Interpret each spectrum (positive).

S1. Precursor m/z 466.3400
81.0701/10 C6H9+ | 83.0857/7 C6H11+ | 87.0442/7 C4H7O2+ | 89.0599/11 C4H9O2+ | 93.0698/5 C7H9+ | 95.0856/10 C7H11+ | 97.0650/4 C6H9O+ | 97.1012/7 C7H13+ | 99.0807/4 | 103.0390/5 C4H7O3+ | 107.0858/5 C8H11+ | 109.1013/8 C8H13+ | 111.0442/11 C6H7O2+ | 111.1169/6 C8H15+ | 115.0755/9 C6H11O2+ | 117.0548/100 C5H9O3+ | 119.0856/5 C9H11+ | 121.1012/8 C9H13+ | 123.1170/4 C9H15+ | 129.0547/6 C6H9O3+ | 133.0861/4 C6H13O3+ | 133.1012/6 C10H13+ | 135.1168/4 | 143.0704/10 C7H11O3+ | 161.0810/12 C7H13O4+ | 161.1326/5 C12H17+ | 163.0968/9 C7H15O4+ | 177.1641/6 C13H21+ | 195.1750/5 C13H23O+ | 203.1431/5 C14H19O+ | 221.1540/13 C14H21O2+ | 223.1178/35 C9H19O6+ | 239.2007/28 C15H27O2+ | 253.1800/4 | 280.2628/5 | 289.1568/5.
ID: Likely formula C23H44O8 ([M+NH4]+, ion C23H48NO8+). Eluted at 639 s.

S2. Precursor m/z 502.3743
81.0702/6 C6H9+ | 85.1015/23 C6H13+ | 87.0444/8 C4H7O2+ | 88.0218/7 | 89.0599/100 | 91.0542/4 C7H7+ | 93.0700/9 C7H9+ | 95.0858/7 C7H11+ | 107.0859/4 | 109.1015/5 C8H13+ | 111.0442/5 C6H7O2+ | 118.0864/11 | 119.0857/4 | 121.0650/57 C8H9O+ | 125.0965/4 | 133.0861/70 | 135.0806/8 C9H11O+ | 147.0807/14 C10H11O+ | 149.0964/10 C10H13O+ | 163.1123/8 C11H15O+ | 165.0913/45 C10H13O2+ | 177.1127/20 | 177.1275/4 | 209.1173/15 C12H17O3+ | 247.2060/23 C17H27O+ | 263.1047/6 | 271.1536/5 C14H23O5+ | 291.2319/42 | 307.2264/7 | 315.1808/4 | 335.2572/6 | 338.3058/12 C21H40NO2+ | 340.3228/6 | 359.2072/49 C18H31O7+ | 447.3480/6 | 485.3482/24 C27H49O7+ (loss of NH3).
ID: Ion formula C27H52NO7+; adduct and structure open. Likely class: Benzene and substituted derivatives. Eluted at 643 s.

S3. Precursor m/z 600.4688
81.0700/2 | 83.0857/3 | 85.1014/18 C6H13+ | 87.0442/6 C4H7O2+ | 89.0599/100 C4H9O2+ | 93.0700/2 | 95.0856/2 | 97.1013/6 C7H13+ | 99.1169/3 | 107.0705/2 | 107.0855/1 | 111.1170/4 | 113.0964/1 | 113.1325/1 | 117.0911/8 C6H13O2+ | 121.1013/2 | 131.0702/3 | 133.0860/61 C6H13O3+ | 161.1177/1 | 169.1951/2 | 175.0967/1 | 177.1123/20 C8H17O4+ | 213.2216/2 | 221.1378/3 | 257.2477/8 C16H33O2+ | 277.2160/4 | 283.1746/2 | 295.2270/4 | 301.2735/4 C18H37O3+ | 327.2021/1 | 405.1963/3 | 415.2539/3 | 447.3467/4 | 448.3508/1 | 583.4424/7 C30H63O10+ (loss of NH3) | 600.4645/2 precursor.
ID: Likely formula C30H62O10 ([M+NH4]+, ion C30H66NO10+). Likely class: Organooxygen compounds. Eluted at 650 s.
Chance of each structure for C30H62O10 [M+NH4]+: CCCCCCCCCCOCC(C)OCC(C)OCCOCCOCCOCCOCCOCCOCCO 0.51 | Polidocanol, CCCCCCCCCCCCOCCOCCOCCOCCOCCOCCOCCOCCOCCO 0.03 | something else 0.46

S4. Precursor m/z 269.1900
79.0543/3 C6H7+ | 81.0701/13 C6H9+ | 83.0857/17 C6H11+ | 85.1010/3 C6H13+ | 93.0700/9 C7H9+ | 95.0855/20 C7H11+ | 97.0650/8 C6H9O+ | 97.1013/13 C7H13+ | 107.0856/11 C8H11+ | 109.1014/8 C8H13+ | 111.0805/5 C7H11O+ | 111.1168/5 C8H15+ | 121.1013/15 C9H13+ | 123.1168/7 C9H15+ | 125.0956/3 C8H13O+ | 133.1003/3 C10H13+ | 135.1170/15 C10H15+ | 137.1322/3 C10H17+ | 139.1115/3 C9H15O+ | 147.0798/3 C10H11O+ | 149.1327/10 C11H17+ | 163.1482/7 C12H19+ | 171.0798/3 C12H11O+ (loss of C7H14) | 175.1112/3 C12H15O+ (loss of C7H10) | 185.0960/4 C13H13O+ (loss of C6H12) | 185.1319/2 C14H17+ (loss of C5H8O) | 187.1116/3 C13H15O+ (loss of C6H10) | 195.1164/3 C15H15+ (loss of C4H10O) | 209.1320/3 C16H17+ (loss of C3H8O) | 213.1276/14 C15H17O+ (loss of C4H8) | 219.2110/19 | 227.1433/6 C16H19O+ (loss of C3H6) | 237.1843/3 | 237.2215/11 | 251.1608/5 | 269.1889/100 precursor.
ID: Ion formula C19H25O+; adduct and structure open. Eluted at 651 s.

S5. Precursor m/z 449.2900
81.0702/16 C6H9+ | 83.0857/9 C6H11+ | 85.0650/6 C5H9O+ | 91.0538/5 C7H7+ | 93.0703/9 C7H9+ | 95.0857/19 C7H11+ | 97.1014/7 C7H13+ | 99.0807/6 C6H11O+ | 105.0700/8 C8H9+ | 107.0858/13 C8H11+ | 109.0648/5 C7H9O+ | 109.1015/13 C8H13+ | 113.0962/12 C7H13O+ | 121.1015/13 C9H13+ | 123.1177/5 C9H15+ | 131.0859/8 C10H11+ | 133.1014/13 C10H13+ | 135.1171/8 C10H15+ | 139.1121/8 C9H15O+ | 145.1017/8 C11H13+ | 147.1175/7 C11H15+ | 149.0968/6 C10H13O+ | 149.1330/6 C11H17+ | 151.1124/6 C10H15O+ | 159.1176/7 C12H15+ | 165.1280/8 C11H17O+ | 171.1171/4 C13H15+ | 175.1122/6 C12H15O+ | 277.2164/20 C18H29O2+ | 295.2276/6 C18H31O3+ | 309.2440/9 | 363.0250/11 | 417.1791/6 | 417.2649/6 C25H37O5+ (loss of CH4O) | 447.3491/8 | 449.2914/100 precursor.
ID: Ion formula C26H41O6+; adduct and structure open. Eluted at 653 s.

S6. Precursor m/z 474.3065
81.0701/3 | 91.0544/3 | 93.0700/3 | 95.0857/3 | 107.0857/4 | 121.1016/3 | 125.0233/7 C6H5O3+ | 129.0547/2 | 137.0595/3 | 139.0390/11 C7H7O3+ | 147.0439/3 | 149.0598/20 C9H9O2+ | 151.0390/5 C8H7O3+ | 165.0548/18 C9H9O3+ | 175.0393/3 | 177.0544/4 C10H9O3+ | 179.0340/37 C9H7O4+ | 193.0497/31 C10H9O4+ | 207.0652/4 C11H11O4+ | 209.0815/3 | 211.0602/12 C10H11O5+ | 221.0448/100 C11H9O5+ | 225.0759/3 | 235.0596/3 | 239.0551/11 C11H11O6+ | 253.0708/23 C12H13O6+ | 267.1227/17 | 277.1070/3 | 295.1172/13 | 309.1332/56 | 327.1443/3 | 351.1805/15 | 383.2070/17 | 397.2382/3 | 425.2547/10 C23H37O7+ (loss of CH7NO) | 447.3460/3.
ID: Likely formula C24H40O8 ([M+NH4]+, ion C24H44NO8+). Eluted at 656 s.

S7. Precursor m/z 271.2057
81.0699/2 C6H9+ | 83.0853/1 | 95.0859/1 C7H11+ | 105.0698/1 | 107.0853/2 C8H11+ | 109.1012/5 C8H13+ | 113.0963/1 | 119.0857/4 C9H11+ | 131.0851/1 | 133.1013/2 C10H13+ | 143.0700/2 | 145.1013/2 C11H13+ | 147.0809/1 | 147.1166/1 | 149.0960/1 | 155.0859/1 | 157.1008/2 C12H13+ | 159.0804/2 C11H11O+ | 159.1170/4 C12H15+ | 161.0956/1 | 169.1012/1 | 171.1172/1 | 173.0959/2 C12H13O+ (loss of C7H14) | 183.1165/2 C14H15+ (loss of C5H12O) | 187.1119/30 C13H15O+ (loss of C6H12) | 187.1474/1 | 189.1269/1 | 197.1329/3 C15H17+ (loss of C4H10O) | 201.1273/2 C14H17O+ (loss of C5H10) | 211.1473/1 | 215.1434/7 C15H19O+ (loss of C4H8) | 229.1590/3 C16H21O+ (loss of C3H6) | 243.2115/1 | 253.1962/3 C19H25+ (loss of H2O) | 256.1813/1 | 271.2050/100 precursor.
ID: Ion formula C19H27O+; adduct and structure open. Eluted at 658 s.

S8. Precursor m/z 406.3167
81.0700/6 C6H9+ | 83.0493/7 C5H7O+ | 83.0857/3 | 85.1017/3 | 89.0599/3 | 93.0700/2 | 95.0856/7 C7H11+ | 97.1013/4 | 101.0598/44 C5H9O2+ | 103.0393/9 C4H7O3+ | 105.0699/3 | 107.0855/3 | 109.1013/4 C8H13+ | 111.0442/53 C6H7O2+ | 111.0803/1 | 115.0758/3 | 117.0547/19 C5H9O3+ | 119.0861/1 | 121.1012/3 | 123.1170/3 | 129.0547/56 C6H9O3+ | 131.1068/100 C7H15O2+ | 135.0654/8 C5H11O4+ | 135.1172/3 | 145.0499/1 | 147.0653/54 C6H11O4+ | 149.1176/3 | 153.0914/2 | 157.1227/1 | 161.1330/1 | 169.0863/6 C9H13O3+ | 187.0968/11 C9H15O4+ | 205.1951/1 | 223.2060/2 | 241.1800/2 | 299.2215/87.
ID: Likely formula C21H40O6 ([M+NH4]+, ion C21H44NO6+). Likely class: Fatty Acyls. Eluted at 659 s.

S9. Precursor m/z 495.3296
89.0598/1 | 95.0856/1 | 99.0442/1 | 145.0497/2 C6H9O4+ | 183.0630/18 C7H12NaO4+ | 278.1320/1 | 335.2557/14 C19H36NaO3+ | 495.3300/100 precursor.
ID: Likely formula C26H48O7 ([M+Na]+, ion C26H48NaO7+). Eluted at 661 s.

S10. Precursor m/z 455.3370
79.0544/15 C6H7+ | 81.0701/61 C6H9+ | 83.0493/27 C5H7O+ | 83.0857/50 C6H11+ | 91.0540/13 C7H7+ | 93.0700/18 C7H9+ | 95.0856/61 C7H11+ | 97.0651/25 C6H9O+ | 97.1013/43 C7H13+ | 105.0701/19 C8H9+ | 107.0854/19 C8H11+ | 109.1014/45 C8H13+ | 111.0442/100 C6H7O2+ | 111.0807/13 C7H11O+ | 111.1169/17 C8H15+ | 115.0756/55 C6H11O2+ | 119.0859/36 C9H11+ | 121.1013/23 C9H13+ | 123.1165/25 C9H15+ | 129.0549/59 C6H9O3+ | 133.1013/44 C10H13+ | 135.1170/26 C10H15+ | 137.0962/18 C9H13O+ | 143.0707/54 C7H11O3+ | 147.1170/34 C11H15+ | 149.1326/24 C11H17+ | 151.1121/21 C10H15O+ | 161.0811/81 C7H13O4+ | 161.1328/30 C12H17+ | 163.1485/18 C12H19+ | 175.1485/21 C13H19+ | 189.1644/13 C14H21+ | 245.2262/56 C18H29+ | 263.2369/40 C18H31O+ | 357.2429/14 C23H33O3+ (loss of C3H14O3) | 447.3481/22.
ID: Ion formula C26H47O6+; adduct and structure open. Likely class: Fatty Acyls. Eluted at 662 s.

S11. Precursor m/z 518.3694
79.0545/2 | 81.0701/5 C6H9+ | 83.0494/1 | 93.0700/4 | 95.0856/3 | 97.0649/2 | 97.1013/2 | 107.0857/3 | 109.1011/1 | 111.1170/3 | 119.0857/1 | 121.1013/16 C9H13+ | 131.0854/2 | 133.1012/1 | 139.1118/26 C9H15O+ | 149.0963/6 C10H13O+ | 167.1069/2 | 171.1380/2 | 185.1172/2 | 203.1278/4 C10H19O4+ | 217.1438/32 C11H21O4+ | 235.1695/3 | 253.1799/4 C15H25O3+ | 285.2060/100 C16H29O4+ | 447.3471/1 | 469.3164/26 C26H45O7+ (loss of CH7NO).
ID: Likely formula C27H48O8 ([M+NH4]+, ion C27H52NO8+). Eluted at 664 s.

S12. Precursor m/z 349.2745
79.0545/2 | 81.0702/3 | 93.0701/4 | 95.0857/3 | 97.1014/3 | 107.0857/6 C8H11+ | 109.1015/4 | 119.0858/4 C9H11+ | 121.1014/7 C9H13+ | 123.0806/2 | 125.0964/5 C8H13O+ | 133.1014/4 C10H13+ | 135.0807/5 C9H11O+ | 135.1170/3 | 145.1015/2 | 147.1172/2 | 149.0962/3 | 153.0914/2 | 159.1174/2 | 161.1326/2 | 163.1484/2 | 175.1484/4 C13H19+ | 177.1278/3 | 179.1433/4 | 189.1644/2 | 191.1071/7 C12H15O2+ | 191.1434/9 C13H19O+ | 203.1279/5 | 203.1798/3 | 261.1849/2 | 261.2583/3 | 271.2422/2 | 289.2526/19 C20H33O+ (loss of C2H4O2) | 299.2367/2 | 317.2122/10 | 317.2477/100 C21H33O2+ (loss of CH4O).
ID: Ion formula C22H37O3+; adduct and structure open. Eluted at 670 s.

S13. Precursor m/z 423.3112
81.0702/13 C6H9+ | 83.0858/3 | 87.0443/24 C4H7O2+ | 87.0806/13 C5H11O+ | 88.0476/7 | 89.0598/4 | 91.0544/10 C7H7+ | 93.0700/6 C7H9+ | 95.0856/8 C7H11+ | 97.0649/3 | 105.0700/7 C8H9+ | 107.0857/10 C8H11+ | 109.0652/12 C7H9O+ | 109.1016/11 C8H13+ | 117.0548/11 C5H9O3+ | 119.0858/7 C9H11+ | 121.1012/6 C9H13+ | 123.0808/7 C8H11O+ | 123.1167/8 C9H15+ | 133.1014/22 C10H13+ | 135.0807/51 C9H11O+ | 147.1172/3 | 149.0963/7 C10H13O+ | 151.1121/21 C10H15O+ | 165.1281/3 | 177.1277/100 C12H17O+ | 183.1385/5 C11H19O2+ | 207.1383/40 C13H19O2+ | 209.1543/5 C13H21O2+ | 215.1649/5 C12H23O3+ | 305.2117/3 | 335.2219/5 C20H31O4+ (loss of C5H12O) | 337.2367/10 C20H33O4+ (loss of C5H10O) | 359.2571/9 | 391.2852/61 C24H39O4+ (loss of CH4O) | 405.3191/5.
ID: Ion formula C25H43O5+; adduct and structure open. Eluted at 672 s.

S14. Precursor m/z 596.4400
85.1014/5 C6H13+ | 87.0443/2 | 89.0599/11 C4H9O2+ | 97.1014/1 | 99.0442/27 C5H7O2+ | 115.0392/12 C5H7O3+ | 117.0912/1 | 133.0861/3 | 145.0496/2 | 159.0655/100 C7H11O4+ | 177.1133/1 | 183.2112/1 | 233.1025/1 | 271.2638/1 | 277.1285/1 | 300.0625/1 | 315.2913/1 | 365.1814/1 | 596.4410/2 precursor.
ID: Likely formula C30H58O10 ([M+NH4]+, ion C30H62NO10+). Eluted at 679 s.
Chance of each structure for C30H58O10 [M+NH4]+: CCCCCCCCCCCCCOCCOCCOCCOCCOCCOCCOC(=O)CCC(=O)OC (in silico) 0.17 | something else 0.83

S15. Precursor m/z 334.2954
75.0444/2 | 85.1013/5 C6H13+ | 103.0390/55 C4H7O3+ | 117.0547/100 C5H9O3+ | 135.0653/86 C5H11O4+ | 302.2224/3.
ID: Ion formula C18H40NO4+; adduct and structure open. Eluted at 685 s.

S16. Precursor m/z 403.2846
79.0545/22 C6H7+ | 81.0701/35 C6H9+ | 83.0857/18 C6H11+ | 85.0651/14 C5H9O+ | 91.0543/22 C7H7+ | 93.0700/28 C7H9+ | 95.0856/39 C7H11+ | 97.0650/38 C6H9O+ | 105.0700/23 C8H9+ | 107.0855/20 C8H11+ | 109.0649/22 C7H9O+ | 109.1012/14 C8H13+ | 111.0442/22 C6H7O2+ | 111.0805/17 C7H11O+ | 119.0856/26 C9H11+ | 121.1014/22 C9H13+ | 123.0805/31 C8H11O+ | 129.0697/16 C10H9+ | 133.1011/32 C10H13+ | 135.0807/14 C9H11O+ | 145.1013/19 C11H13+ | 147.1170/39 C11H15+ | 161.1327/88 C12H17+ | 165.1277/26 C11H17O+ | 171.1169/69 C13H15+ | 179.1433/23 C12H19O+ | 187.1484/13 C14H19+ | 189.1275/85 C13H17O+ | 191.1068/100 C12H15O2+ | 191.1428/16 C13H19O+ | 207.1381/87 C13H19O2+ | 239.1641/16 C14H23O3+ | 287.2004/24 C19H27O2+ | 353.2846/18 | 371.2567/20 | 371.2950/90.
ID: Ion formula C25H39O4+; adduct and structure open. Eluted at 694 s.

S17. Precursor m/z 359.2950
81.0701/7 C6H9+ | 83.0859/5 C6H11+ | 93.0694/3 C7H9+ | 95.0856/8 C7H11+ | 107.0859/7 C8H11+ | 112.0596/4 | 119.0858/8 C9H11+ | 121.1017/5 C9H13+ | 133.1017/5 C10H13+ | 134.0815/6 | 135.0807/5 C9H11O+ | 137.1329/4 C10H17+ | 147.1170/4 C11H15+ | 149.1329/4 C11H17+ | 163.1475/6 C12H19+ | 175.1487/5 C13H19+ | 178.0700/5 | 179.1433/6 C12H19O+ | 191.1436/16 C13H19O+ | 327.2324/4 | 331.3000/42 C23H39O+ (loss of CO) | 359.2955/100 precursor.
ID: Ion formula C24H39O2+; adduct and structure open. Eluted at 705 s.

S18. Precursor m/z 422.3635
81.0702/12 C6H9+ | 85.1014/7 C6H13+ | 89.0599/15 | 89.0651/8 | 108.8722/10 | 117.0554/8 C5H9O3+ | 256.9068/8 | 331.2999/16 C23H39O+ (loss of C3H9NO2) | 359.2955/100 C24H39O2+ (loss of C2H9NO) | 391.3224/12 C25H43O3+ (loss of CH5N).
ID: Ion formula C26H48NO3+; adduct and structure open. Eluted at 706 s.

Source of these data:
Source given for the study: environmental samples
Mass spectrometer: Q Exactive
Study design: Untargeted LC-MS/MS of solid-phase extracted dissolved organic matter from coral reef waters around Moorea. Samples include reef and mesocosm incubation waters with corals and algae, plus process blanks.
Setting: coral reef, Moorea
Material: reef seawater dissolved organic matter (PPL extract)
Extract: solid-phase extraction (PPL)
Project: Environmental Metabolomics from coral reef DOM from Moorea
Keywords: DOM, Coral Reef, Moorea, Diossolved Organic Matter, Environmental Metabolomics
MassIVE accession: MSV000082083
